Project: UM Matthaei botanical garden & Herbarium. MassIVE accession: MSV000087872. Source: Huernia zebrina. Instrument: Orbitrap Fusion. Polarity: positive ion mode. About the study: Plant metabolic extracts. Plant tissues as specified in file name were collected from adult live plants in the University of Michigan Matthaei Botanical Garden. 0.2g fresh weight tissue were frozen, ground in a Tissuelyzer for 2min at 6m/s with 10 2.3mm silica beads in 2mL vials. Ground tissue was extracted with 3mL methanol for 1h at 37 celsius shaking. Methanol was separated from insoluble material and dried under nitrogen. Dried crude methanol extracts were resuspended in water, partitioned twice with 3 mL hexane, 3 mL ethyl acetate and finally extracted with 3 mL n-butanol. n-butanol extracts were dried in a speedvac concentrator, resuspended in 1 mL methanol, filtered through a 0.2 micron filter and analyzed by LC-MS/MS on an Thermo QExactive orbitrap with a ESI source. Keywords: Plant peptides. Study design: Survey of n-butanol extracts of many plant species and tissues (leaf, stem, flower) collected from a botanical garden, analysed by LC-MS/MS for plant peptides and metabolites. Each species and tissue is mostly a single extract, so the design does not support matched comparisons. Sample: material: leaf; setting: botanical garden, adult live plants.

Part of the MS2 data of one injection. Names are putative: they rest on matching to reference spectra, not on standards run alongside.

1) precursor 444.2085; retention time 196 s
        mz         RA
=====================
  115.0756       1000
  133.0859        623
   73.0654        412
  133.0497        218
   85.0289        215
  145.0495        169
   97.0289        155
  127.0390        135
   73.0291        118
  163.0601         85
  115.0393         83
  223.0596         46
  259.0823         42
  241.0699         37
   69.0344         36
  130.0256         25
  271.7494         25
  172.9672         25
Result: Ion C17H34NO12+, likely [M+NH4]+ of C17H30O12; structure open. Likely class: Fatty Acyls. Confidence 0.98.
Assigned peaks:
- m/z 73.0291 C3H5O2+
- m/z 73.0654 C4H9O+
- m/z 85.0289 C4H5O2+
- m/z 97.0289 C5H5O2+
- m/z 115.0393 C5H7O3+
- m/z 115.0756 C6H11O2+
- m/z 133.0497 C5H9O4+
- m/z 133.0859 C6H13O3+
- m/z 163.0601 C6H11O5+
- m/z 223.0596 C11H11O5+

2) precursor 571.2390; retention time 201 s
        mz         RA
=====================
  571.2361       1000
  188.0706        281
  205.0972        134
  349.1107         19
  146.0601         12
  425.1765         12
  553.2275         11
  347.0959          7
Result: Unassigned.

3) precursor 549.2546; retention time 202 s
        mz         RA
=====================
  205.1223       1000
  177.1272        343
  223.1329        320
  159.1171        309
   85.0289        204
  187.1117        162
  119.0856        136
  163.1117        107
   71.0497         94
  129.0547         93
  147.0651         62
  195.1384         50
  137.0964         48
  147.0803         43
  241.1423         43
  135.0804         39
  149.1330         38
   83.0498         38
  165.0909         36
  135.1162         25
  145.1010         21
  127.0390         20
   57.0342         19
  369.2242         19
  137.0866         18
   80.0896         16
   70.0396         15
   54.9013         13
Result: Ion formula C25H41O13+; adduct and structure open. Confidence 0.99.
Assigned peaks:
- m/z 71.0497 C4H7O+
- m/z 85.0289 C4H5O2+
- m/z 119.0856 C9H11+
- m/z 129.0547 C6H9O3+
- m/z 137.0964 C9H13O+
- m/z 147.0651 C6H11O4+
- m/z 147.0803 C10H11O+
- m/z 159.1171 C12H15+
- m/z 163.1117 C11H15O+
- m/z 177.1272 C12H17O+
- m/z 187.1117 C13H15O+
- m/z 195.1384 C12H19O2+
- m/z 205.1223 C13H17O2+
- m/z 223.1329 C13H19O3+

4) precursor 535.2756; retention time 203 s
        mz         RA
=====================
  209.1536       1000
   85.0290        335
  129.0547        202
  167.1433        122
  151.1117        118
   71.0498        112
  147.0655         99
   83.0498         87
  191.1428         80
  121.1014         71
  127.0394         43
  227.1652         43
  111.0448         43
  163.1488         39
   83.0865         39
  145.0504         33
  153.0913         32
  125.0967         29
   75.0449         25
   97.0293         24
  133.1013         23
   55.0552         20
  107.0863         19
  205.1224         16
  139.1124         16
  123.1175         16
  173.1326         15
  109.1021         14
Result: Ion formula C25H43O12+; adduct and structure open. Confidence 0.99.
Assigned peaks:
- m/z 71.0498 C4H7O+
- m/z 83.0498 C5H7O+
- m/z 85.0290 C4H5O2+
- m/z 111.0448 C6H7O2+
- m/z 121.1014 C9H13+
- m/z 129.0547 C6H9O3+
- m/z 147.0655 C6H11O4+
- m/z 151.1117 C10H15O+
- m/z 167.1433 C11H19O+
- m/z 191.1428 C13H19O+
- m/z 209.1536 C13H21O2+
- m/z 227.1652 C13H23O3+

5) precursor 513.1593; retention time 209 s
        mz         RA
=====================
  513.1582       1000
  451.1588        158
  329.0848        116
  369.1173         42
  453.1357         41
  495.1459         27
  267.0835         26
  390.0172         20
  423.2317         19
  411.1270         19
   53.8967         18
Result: Ion C21H30NaO13+, likely [M+Na]+ of C21H30O13; structure open. Confidence 0.96.
Possible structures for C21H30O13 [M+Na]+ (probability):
- COc1cc(OC2OC(COC(=O)CC(C)(O)CC(=O)O)C(O)C(O)C2O)cc(OC)c1OC (in silico) (12%)
- none of these (88%)
Assigned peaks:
- m/z 267.0835 C11H16NaO6+
- m/z 329.0848 C12H18NaO9+ loss of C9H12O4
- m/z 451.1588 C20H28NaO10+ loss of CH2O3
- m/z 453.1357 C19H26NaO11+ loss of C2H4O2
- m/z 495.1459 C21H28NaO12+ loss of H2O
- m/z 513.1582 precursor

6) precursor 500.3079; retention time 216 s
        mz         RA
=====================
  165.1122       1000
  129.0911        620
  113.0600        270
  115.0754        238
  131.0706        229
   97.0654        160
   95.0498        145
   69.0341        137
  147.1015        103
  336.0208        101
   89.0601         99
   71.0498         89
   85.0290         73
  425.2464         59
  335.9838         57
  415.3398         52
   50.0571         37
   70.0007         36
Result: Ion C22H46NO11+, likely [M+NH4]+ of C22H42O11; structure open. Confidence 0.98.
Assigned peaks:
- m/z 69.0341 C4H5O+
- m/z 71.0498 C4H7O+
- m/z 85.0290 C4H5O2+
- m/z 89.0601 C4H9O2+
- m/z 95.0498 C6H7O+
- m/z 97.0654 C6H9O+
- m/z 113.0600 C6H9O2+
- m/z 115.0754 C6H11O2+
- m/z 129.0911 C7H13O2+
- m/z 131.0706 C6H11O3+
- m/z 147.1015 C7H15O3+
- m/z 165.1122 C7H17O4+

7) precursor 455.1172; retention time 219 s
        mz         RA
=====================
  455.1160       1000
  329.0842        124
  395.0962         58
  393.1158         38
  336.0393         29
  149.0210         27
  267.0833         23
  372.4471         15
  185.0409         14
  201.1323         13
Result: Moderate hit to Licoagroside B, Cc1occc(=O)c1OC1OC(COC(=O)CC(C)(O)CC(=O)O)C(O)C(O)C1O; C18H24O12 as [M+Na]+. The formula is firmer than the structure.
Assigned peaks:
- m/z 149.0210 C6H6NaO3+
- m/z 267.0833 C11H16NaO6+ loss of C7H8O6
- m/z 329.0842 C12H18NaO9+ loss of C6H6O3
- m/z 393.1158 C17H22NaO9+ loss of CH2O3
- m/z 395.0962 C16H20NaO10+ loss of C2H4O2
- m/z 455.1160 precursor

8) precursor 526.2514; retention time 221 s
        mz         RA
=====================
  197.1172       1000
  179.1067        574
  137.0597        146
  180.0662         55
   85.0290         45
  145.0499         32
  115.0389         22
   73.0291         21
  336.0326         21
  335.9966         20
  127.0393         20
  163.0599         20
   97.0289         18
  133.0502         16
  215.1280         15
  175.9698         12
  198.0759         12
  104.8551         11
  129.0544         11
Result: Ion C22H40NO13+, likely [M+NH4]+ of C22H36O13; structure open. Confidence 0.97.
Assigned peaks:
- m/z 85.0290 C4H5O2+
- m/z 137.0597 C8H9O2+
- m/z 179.1067 C11H15O2+
- m/z 180.0662 C9H10NO3+
- m/z 197.1172 C11H17O3+

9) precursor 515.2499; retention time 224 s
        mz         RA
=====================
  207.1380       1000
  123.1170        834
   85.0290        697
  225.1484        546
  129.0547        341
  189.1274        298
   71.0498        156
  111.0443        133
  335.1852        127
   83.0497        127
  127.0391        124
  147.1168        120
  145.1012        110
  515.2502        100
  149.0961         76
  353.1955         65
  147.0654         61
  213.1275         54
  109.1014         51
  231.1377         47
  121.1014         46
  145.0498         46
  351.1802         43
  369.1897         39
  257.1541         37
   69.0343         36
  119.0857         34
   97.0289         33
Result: Ion formula C25H39O11+; adduct and structure open. Confidence 0.99.
Assigned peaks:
- m/z 71.0498 C4H7O+
- m/z 83.0497 C5H7O+
- m/z 85.0290 C4H5O2+
- m/z 109.1014 C8H13+
- m/z 111.0443 C6H7O2+
- m/z 121.1014 C9H13+
- m/z 123.1170 C9H15+
- m/z 129.0547 C6H9O3+
- m/z 145.1012 C11H13+
- m/z 147.0654 C6H11O4+
- m/z 147.1168 C11H15+
- m/z 149.0961 C10H13O+
- m/z 189.1274 C13H17O+
- m/z 207.1380 C13H19O2+
- m/z 213.1275 C15H17O+
- m/z 225.1484 C13H21O3+
- m/z 231.1377 C15H19O2+
- m/z 335.1852 C19H27O5+ loss of C6H12O6
- m/z 351.1802 C19H27O6+ loss of C6H12O5
- m/z 353.1955 C19H29O6+ loss of C6H10O5
- m/z 515.2502 precursor

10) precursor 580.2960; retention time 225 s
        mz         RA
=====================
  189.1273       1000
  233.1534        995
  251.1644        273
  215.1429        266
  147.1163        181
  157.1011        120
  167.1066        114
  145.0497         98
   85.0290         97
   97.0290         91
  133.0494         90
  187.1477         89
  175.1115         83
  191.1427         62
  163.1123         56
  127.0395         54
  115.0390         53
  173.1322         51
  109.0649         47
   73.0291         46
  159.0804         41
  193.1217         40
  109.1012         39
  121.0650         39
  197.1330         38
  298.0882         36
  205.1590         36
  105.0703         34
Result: Ion C26H46NO13+, likely [M+NH4]+ of C26H42O13; structure open. Confidence 0.98.
Assigned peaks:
- m/z 73.0291 C3H5O2+
- m/z 85.0290 C4H5O2+
- m/z 97.0290 C5H5O2+
- m/z 109.0649 C7H9O+
- m/z 115.0390 C5H7O3+
- m/z 133.0494 C5H9O4+
- m/z 147.1163 C11H15+
- m/z 157.1011 C12H13+
- m/z 159.0804 C11H11O+
- m/z 163.1123 C11H15O+
- m/z 167.1066 C10H15O2+
- m/z 173.1322 C13H17+
- m/z 175.1115 C12H15O+
- m/z 187.1477 C14H19+
- m/z 189.1273 C13H17O+
- m/z 191.1427 C13H19O+
- m/z 193.1217 C12H17O2+
- m/z 215.1429 C15H19O+
- m/z 233.1534 C15H21O2+
- m/z 251.1644 C15H23O3+

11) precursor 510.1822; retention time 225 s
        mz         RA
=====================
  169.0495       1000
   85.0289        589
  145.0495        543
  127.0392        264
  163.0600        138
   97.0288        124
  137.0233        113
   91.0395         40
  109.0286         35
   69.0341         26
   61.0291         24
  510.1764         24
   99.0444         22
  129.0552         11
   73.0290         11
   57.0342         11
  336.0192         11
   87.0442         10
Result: Ion C20H32NO14+, likely [M+NH4]+ of C20H28O14; structure open. Confidence 0.99.
Assigned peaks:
- m/z 85.0289 C4H5O2+
- m/z 97.0288 C5H5O2+
- m/z 137.0233 C7H5O3+
- m/z 163.0600 C6H11O5+
- m/z 169.0495 C8H9O4+
- m/z 510.1764 precursor

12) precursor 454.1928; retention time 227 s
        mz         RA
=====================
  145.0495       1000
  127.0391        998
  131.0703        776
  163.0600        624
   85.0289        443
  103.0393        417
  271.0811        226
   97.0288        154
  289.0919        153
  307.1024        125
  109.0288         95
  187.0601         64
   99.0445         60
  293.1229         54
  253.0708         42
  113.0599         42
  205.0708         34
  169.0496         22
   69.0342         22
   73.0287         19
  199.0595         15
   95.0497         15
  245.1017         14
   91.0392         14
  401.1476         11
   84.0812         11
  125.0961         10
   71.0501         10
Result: Ion C18H32NO12+, likely [M+NH4]+ of C18H28O12; structure open. Confidence 1.00.
Assigned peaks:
- m/z 85.0289 C4H5O2+
- m/z 97.0288 C5H5O2+
- m/z 99.0445 C5H7O2+
- m/z 103.0393 C4H7O3+
- m/z 109.0288 C6H5O2+
- m/z 113.0599 C6H9O2+
- m/z 131.0703 C6H11O3+
- m/z 163.0600 C6H11O5+
- m/z 187.0601 C8H11O5+
- m/z 289.0919 C12H17O8+ loss of C6H15NO4
- m/z 293.1229 C12H21O8+ loss of C6H11NO4
- m/z 307.1024 C12H19O9+ loss of C6H13NO3

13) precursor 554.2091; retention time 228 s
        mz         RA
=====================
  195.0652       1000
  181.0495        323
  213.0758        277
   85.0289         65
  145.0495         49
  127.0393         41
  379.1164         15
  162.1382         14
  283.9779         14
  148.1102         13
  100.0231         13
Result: Ion C22H36NO15+, likely [M+NH4]+ of C22H32O15; structure open. Confidence 0.94.
Assigned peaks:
- m/z 85.0289 C4H5O2+
- m/z 181.0495 C9H9O4+
- m/z 195.0652 C10H11O4+
- m/z 213.0758 C10H13O5+

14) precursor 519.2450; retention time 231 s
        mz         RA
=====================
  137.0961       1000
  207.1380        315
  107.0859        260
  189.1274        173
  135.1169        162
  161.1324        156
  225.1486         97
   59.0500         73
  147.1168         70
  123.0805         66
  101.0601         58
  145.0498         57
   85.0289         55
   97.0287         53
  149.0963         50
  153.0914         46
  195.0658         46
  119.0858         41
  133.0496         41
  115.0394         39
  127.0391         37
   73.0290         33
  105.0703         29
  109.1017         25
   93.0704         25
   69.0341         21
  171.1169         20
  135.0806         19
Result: Ion formula C24H39O12+; adduct and structure open. Confidence 1.00.
Assigned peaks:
- m/z 59.0500 C3H7O+
- m/z 85.0289 C4H5O2+
- m/z 97.0287 C5H5O2+
- m/z 101.0601 C5H9O2+
- m/z 107.0859 C8H11+
- m/z 119.0858 C9H11+
- m/z 123.0805 C8H11O+
- m/z 133.0496 C5H9O4+
- m/z 135.1169 C10H15+
- m/z 137.0961 C9H13O+
- m/z 147.1168 C11H15+
- m/z 149.0963 C10H13O+
- m/z 153.0914 C9H13O2+
- m/z 161.1324 C12H17+
- m/z 189.1274 C13H17O+
- m/z 195.0658 C10H11O4+
- m/z 207.1380 C13H19O2+
- m/z 225.1486 C13H21O3+

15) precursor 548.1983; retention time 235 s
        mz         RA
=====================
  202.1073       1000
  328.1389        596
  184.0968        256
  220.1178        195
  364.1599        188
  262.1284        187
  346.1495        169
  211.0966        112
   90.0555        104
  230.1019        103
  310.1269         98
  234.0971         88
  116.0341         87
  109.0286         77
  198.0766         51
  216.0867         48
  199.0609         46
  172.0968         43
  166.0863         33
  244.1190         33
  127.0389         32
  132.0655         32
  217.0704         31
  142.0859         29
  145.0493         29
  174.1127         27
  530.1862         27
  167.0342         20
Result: Ion formula C23H34NO14+; adduct and structure open. Confidence 0.99.
Assigned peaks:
- m/z 90.0555 C3H8NO2+
- m/z 109.0286 C6H5O2+
- m/z 116.0341 C4H6NO3+
- m/z 172.0968 C8H14NO3+
- m/z 184.0968 C9H14NO3+
- m/z 198.0766 C9H12NO4+
- m/z 199.0609 C9H11O5+
- m/z 202.1073 C9H16NO4+
- m/z 211.0966 C11H15O4+
- m/z 216.0867 C9H14NO5+
- m/z 220.1178 C9H18NO5+
- m/z 230.1019 C10H16NO5+
- m/z 234.0971 C9H16NO6+
- m/z 262.1284 C11H20NO6+
- m/z 328.1389 C15H22NO7+
- m/z 346.1495 C15H24NO8+
- m/z 364.1599 C15H26NO9+ loss of C8H8O5

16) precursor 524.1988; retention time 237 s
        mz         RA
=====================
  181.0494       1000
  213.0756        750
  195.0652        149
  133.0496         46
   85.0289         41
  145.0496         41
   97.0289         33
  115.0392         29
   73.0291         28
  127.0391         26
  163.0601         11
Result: Level 3: related to the [M+NH4]+ ion of Primeverin, COC(=O)c1ccc(OC)cc1OC1OC(COC2OCC(O)C(O)C2O)C(O)C(O)C1O, with +CH2O (+30.0106 Da). Ion C21H34NO14+, neutral C21H30O14. The scaffold is a hypothesis.
Assigned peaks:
- m/z 73.0291 C3H5O2+
- m/z 85.0289 C4H5O2+
- m/z 97.0289 C5H5O2+
- m/z 115.0392 C5H7O3+
- m/z 133.0496 C5H9O4+
- m/z 163.0601 C6H11O5+
- m/z 181.0494 C9H9O4+
- m/z 213.0756 C10H13O5+

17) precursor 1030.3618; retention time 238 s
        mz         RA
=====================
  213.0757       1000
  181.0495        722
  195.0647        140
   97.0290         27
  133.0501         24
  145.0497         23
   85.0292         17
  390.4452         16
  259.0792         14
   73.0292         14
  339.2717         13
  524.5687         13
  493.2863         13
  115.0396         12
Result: Ion C42H64NO28+, likely [2M+NH4]+ of C21H30O14; structure open. This ion alone may not settle the call. Confidence 0.92.
Assigned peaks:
- m/z 181.0495 C9H9O4+
- m/z 195.0647 C10H11O4+
- m/z 213.0757 C10H13O5+

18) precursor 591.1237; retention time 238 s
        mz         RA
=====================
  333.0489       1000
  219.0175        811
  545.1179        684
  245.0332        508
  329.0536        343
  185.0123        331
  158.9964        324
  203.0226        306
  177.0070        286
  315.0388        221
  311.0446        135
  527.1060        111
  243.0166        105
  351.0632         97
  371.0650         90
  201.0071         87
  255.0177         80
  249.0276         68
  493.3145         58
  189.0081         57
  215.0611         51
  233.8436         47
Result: Unknown.

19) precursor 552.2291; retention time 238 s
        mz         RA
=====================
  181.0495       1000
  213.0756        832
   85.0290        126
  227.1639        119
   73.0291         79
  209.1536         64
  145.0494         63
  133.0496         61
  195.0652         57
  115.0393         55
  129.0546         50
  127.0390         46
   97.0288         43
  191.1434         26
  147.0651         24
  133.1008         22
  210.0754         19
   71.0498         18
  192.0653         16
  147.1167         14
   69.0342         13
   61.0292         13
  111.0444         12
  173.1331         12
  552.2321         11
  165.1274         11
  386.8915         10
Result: Ion formula probably C23H38NO14+. Confidence 0.52.
Possible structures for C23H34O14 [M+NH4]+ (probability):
- Eryciboside g, COc1cc(C(=O)OCC2(O)COC(OCC3OC(OC(C)C)C(O)C(O)C3O)C2O)cc(OC)c1O (17%)
- none of these (83%)
Assigned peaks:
- m/z 73.0291 C3H5O2+
- m/z 85.0290 C4H5O2+
- m/z 97.0288 C5H5O2+
- m/z 115.0393 C5H7O3+
- m/z 129.0546 C6H9O3+
- m/z 133.0496 C5H9O4+
- m/z 181.0495 C9H9O4+
- m/z 195.0652 C10H11O4+
- m/z 209.1536 C13H21O2+
- m/z 213.0756 C10H13O5+
- m/z 227.1639 C13H23O3+
- m/z 552.2321 precursor

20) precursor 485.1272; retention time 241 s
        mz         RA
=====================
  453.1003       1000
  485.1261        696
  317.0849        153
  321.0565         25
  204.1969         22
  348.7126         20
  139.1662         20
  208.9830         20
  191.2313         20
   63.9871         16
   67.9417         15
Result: Ion C19H26NaO13+, likely [M+Na]+ of C19H26O13; structure open. Confidence 0.96.
Assigned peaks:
- m/z 317.0849 C11H18NaO9+ loss of C8H8O4
- m/z 453.1003 C18H22NaO12+ loss of CH4O
- m/z 485.1261 precursor

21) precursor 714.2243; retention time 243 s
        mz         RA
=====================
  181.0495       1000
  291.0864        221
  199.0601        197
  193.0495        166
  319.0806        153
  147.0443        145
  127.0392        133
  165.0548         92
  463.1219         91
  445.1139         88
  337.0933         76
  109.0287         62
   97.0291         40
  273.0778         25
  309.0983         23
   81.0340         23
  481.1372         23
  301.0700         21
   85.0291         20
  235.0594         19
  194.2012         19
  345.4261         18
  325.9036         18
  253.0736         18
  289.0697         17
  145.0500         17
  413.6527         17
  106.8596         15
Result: Ion formula C31H40NO18+; adduct and structure open. Confidence 0.91.
Assigned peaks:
- m/z 97.0291 C5H5O2+
- m/z 109.0287 C6H5O2+
- m/z 147.0443 C9H7O2+
- m/z 165.0548 C9H9O3+
- m/z 181.0495 C9H9O4+
- m/z 193.0495 C10H9O4+
- m/z 199.0601 C9H11O5+
- m/z 291.0864 C15H15O6+
- m/z 319.0806 C16H15O7+
- m/z 337.0933 C16H17O8+
- m/z 445.1139 C22H21O10+
- m/z 463.1219 C22H23O11+

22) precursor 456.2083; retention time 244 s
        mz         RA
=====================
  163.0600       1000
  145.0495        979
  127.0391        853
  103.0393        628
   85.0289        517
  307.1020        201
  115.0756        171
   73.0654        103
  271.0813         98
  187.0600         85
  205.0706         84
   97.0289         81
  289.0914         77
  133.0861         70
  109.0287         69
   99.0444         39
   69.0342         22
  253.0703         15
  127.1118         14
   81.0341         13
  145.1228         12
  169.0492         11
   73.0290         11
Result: Ion C18H34NO12+, likely [M+NH4]+ of C18H30O12; structure open. Confidence 0.98.
Assigned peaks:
- m/z 73.0654 C4H9O+
- m/z 85.0289 C4H5O2+
- m/z 97.0289 C5H5O2+
- m/z 103.0393 C4H7O3+
- m/z 109.0287 C6H5O2+
- m/z 115.0756 C6H11O2+
- m/z 133.0861 C6H13O3+
- m/z 163.0600 C6H11O5+
- m/z 187.0600 C8H11O5+
- m/z 205.0706 C8H13O6+
- m/z 307.1020 C12H19O9+ loss of C6H15NO3
